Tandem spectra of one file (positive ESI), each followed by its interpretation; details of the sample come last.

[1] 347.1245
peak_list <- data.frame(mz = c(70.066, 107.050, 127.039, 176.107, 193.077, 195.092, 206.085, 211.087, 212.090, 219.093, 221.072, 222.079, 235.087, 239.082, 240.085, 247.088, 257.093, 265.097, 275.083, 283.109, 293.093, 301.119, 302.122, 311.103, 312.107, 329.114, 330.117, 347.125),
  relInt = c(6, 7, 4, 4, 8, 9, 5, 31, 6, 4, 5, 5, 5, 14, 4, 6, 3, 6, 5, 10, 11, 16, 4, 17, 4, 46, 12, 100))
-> C17H19N2O6+; most likely C17H18N2O6 as [M+H]+. No structure assigned. Estimated probability 0.97. tR 6.8 min.
Fragment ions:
m/z 347.125 precursor
m/z 329.114 C17H17N2O5+ (H2O lost)
m/z 311.103 C17H15N2O4+ (2 H2O lost)
m/z 283.109 C16H15N2O3+ (CH2O2 + H2O lost)
m/z 275.083 C17H11N2O2+ (H8O4 lost)
m/z 257.093 C14H13N2O3+ (C3H6O3 lost)
m/z 247.088 C16H11N2O+
m/z 239.082 C14H11N2O2+
m/z 235.087 C15H11N2O+
m/z 222.079 C14H10N2O+•
m/z 221.072 C14H9N2O+
m/z 219.093 C15H11N2+
m/z 211.087 C13H11N2O+
m/z 206.085 C14H10N2+•
m/z 195.092 C13H11N2+
m/z 193.077 C13H9N2+
m/z 176.107 C11H14NO+
m/z 127.039 C6H7O3+
m/z 107.050 C7H7O+
m/z 70.066 C4H8N+

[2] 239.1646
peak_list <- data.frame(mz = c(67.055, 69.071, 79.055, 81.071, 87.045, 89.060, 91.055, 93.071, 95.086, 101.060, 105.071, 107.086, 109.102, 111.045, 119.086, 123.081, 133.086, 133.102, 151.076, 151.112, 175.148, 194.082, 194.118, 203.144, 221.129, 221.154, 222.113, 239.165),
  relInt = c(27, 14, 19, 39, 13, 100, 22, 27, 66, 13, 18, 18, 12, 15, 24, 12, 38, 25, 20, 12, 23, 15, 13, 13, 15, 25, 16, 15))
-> Composition C14H23O3+; not identified further. Estimated probability 1.00. tR 6.8 min.
Fragment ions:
m/z 239.165 precursor
m/z 221.154 C14H21O2+ (H2O lost)
m/z 203.144 C14H19O+ (2 H2O lost)
m/z 175.148 C13H19+ (CH2O2 + H2O lost)
m/z 151.112 C10H15O+ (C4H8O2 lost)
m/z 151.076 C9H11O2+ (C5H12O lost)
m/z 133.102 C10H13+
m/z 123.081 C8H11O+
m/z 119.086 C9H11+
m/z 111.045 C6H7O2+
m/z 109.102 C8H13+
m/z 107.086 C8H11+
m/z 105.071 C8H9+
m/z 101.060 C5H9O2+
m/z 95.086 C7H11+
m/z 93.071 C7H9+
m/z 91.055 C7H7+
m/z 87.045 C4H7O2+
m/z 81.071 C6H9+
m/z 79.055 C6H7+
m/z 69.071 C5H9+
m/z 67.055 C5H7+

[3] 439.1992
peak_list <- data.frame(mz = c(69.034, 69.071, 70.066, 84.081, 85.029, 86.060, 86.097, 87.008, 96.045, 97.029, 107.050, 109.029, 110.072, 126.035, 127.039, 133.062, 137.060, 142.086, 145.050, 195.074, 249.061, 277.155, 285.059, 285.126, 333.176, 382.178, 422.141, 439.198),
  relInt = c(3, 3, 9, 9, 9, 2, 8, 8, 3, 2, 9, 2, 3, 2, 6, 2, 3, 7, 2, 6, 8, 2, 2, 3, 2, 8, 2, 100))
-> C18H32N4NaO5S+; most likely C18H32N4O5S as [M+Na]+. No structure assigned. Likely class: Carboxylic acids and derivatives. Another ion of the same compound would help confirm this. Estimated probability 0.91. tR 6.8 min.
Fragment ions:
m/z 439.198 precursor
m/z 382.178 C16H29N3NaO4S+ (C2H3NO lost)
m/z 333.176 C17H25N4OS+
m/z 285.126 C11H22N2NaO3S+
m/z 249.061 C8H10N4NaO4+
m/z 195.074 C4H11N4O5+
m/z 142.086 C7H12NO2+
m/z 137.060 C8H9O2+
m/z 133.062 C4H9N2O3+
m/z 127.039 C6H7O3+
m/z 110.072 C5H8N3+
m/z 109.029 C6H5O2+
m/z 107.050 C7H7O+
m/z 97.029 C5H5O2+
m/z 96.045 C5H6NO+
m/z 87.008 C3H3O3+
m/z 86.097 C5H12N+
m/z 86.060 C4H8NO+
m/z 85.029 C4H5O2+
m/z 84.081 C5H10N+
m/z 70.066 C4H8N+
m/z 69.071 C5H9+
m/z 69.034 C4H5O+

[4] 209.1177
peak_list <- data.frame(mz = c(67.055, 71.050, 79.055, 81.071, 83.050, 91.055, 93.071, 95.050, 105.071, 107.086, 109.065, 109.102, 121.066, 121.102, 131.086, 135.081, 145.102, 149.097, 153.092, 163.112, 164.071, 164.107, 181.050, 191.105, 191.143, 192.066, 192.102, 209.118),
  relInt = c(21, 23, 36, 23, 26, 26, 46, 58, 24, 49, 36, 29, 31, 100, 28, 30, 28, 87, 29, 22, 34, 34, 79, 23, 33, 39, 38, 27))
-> Composition C12H17O3+; not identified further. Estimated probability 1.00. tR 6.8 min.
Fragment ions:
m/z 209.118 precursor
m/z 163.112 C11H15O+ (CH2O2 lost)
m/z 153.092 C9H13O2+ (C3H4O lost)
m/z 149.097 C10H13O+ (C2H4O2 lost)
m/z 145.102 C11H13+ (CH2O2 + H2O lost)
m/z 135.081 C9H11O+ (C3H6O2 lost)
m/z 131.086 C10H11+ (C2H6O3 lost)
m/z 121.102 C9H13+ (C3H4O3 lost)
m/z 121.066 C8H9O+ (C4H8O2 lost)
m/z 109.102 C8H13+
m/z 109.065 C7H9O+
m/z 107.086 C8H11+
m/z 105.071 C8H9+
m/z 95.050 C6H7O+
m/z 93.071 C7H9+
m/z 91.055 C7H7+
m/z 83.050 C5H7O+
m/z 81.071 C6H9+
m/z 79.055 C6H7+
m/z 71.050 C4H7O+
m/z 67.055 C5H7+

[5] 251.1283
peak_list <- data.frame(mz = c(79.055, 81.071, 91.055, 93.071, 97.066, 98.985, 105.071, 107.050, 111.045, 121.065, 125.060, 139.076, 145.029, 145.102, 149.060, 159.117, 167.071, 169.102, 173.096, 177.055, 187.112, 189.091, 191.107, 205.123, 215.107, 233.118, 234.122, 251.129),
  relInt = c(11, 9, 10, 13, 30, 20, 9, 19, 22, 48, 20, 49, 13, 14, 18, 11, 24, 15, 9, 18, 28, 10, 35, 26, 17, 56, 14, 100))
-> Composition C14H19O4+; not identified further. Estimated probability 0.99. tR 6.7 min.
Fragment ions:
m/z 251.129 precursor
m/z 233.118 C14H17O3+ (H2O lost)
m/z 215.107 C14H15O2+ (2 H2O lost)
m/z 205.123 C13H17O2+ (CH2O2 lost)
m/z 191.107 C12H15O2+ (C2H4O2 lost)
m/z 189.091 C12H13O2+ (C2H6O2 lost)
m/z 187.112 C13H15O+ (CH2O2 + H2O lost)
m/z 177.055 C10H9O3+ (C4H10O lost)
m/z 173.096 C12H13O+ (C2H6O3 lost)
m/z 169.102 C13H13+ (CH6O4 lost)
m/z 167.071 C9H11O3+ (C5H8O lost)
m/z 159.117 C12H15+ (C2H4O4 lost)
m/z 149.060 C9H9O2+
m/z 145.102 C11H13+
m/z 139.076 C8H11O2+
m/z 125.060 C7H9O2+
m/z 121.065 C8H9O+
m/z 111.045 C6H7O2+
m/z 107.050 C7H7O+
m/z 105.071 C8H9+
m/z 97.066 C6H9O+
m/z 93.071 C7H9+
m/z 91.055 C7H7+
m/z 81.071 C6H9+
m/z 79.055 C6H7+

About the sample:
Species: Cyrtopodium glutiniferum
Mass spectrometer: Q Exactive Plus
Preparation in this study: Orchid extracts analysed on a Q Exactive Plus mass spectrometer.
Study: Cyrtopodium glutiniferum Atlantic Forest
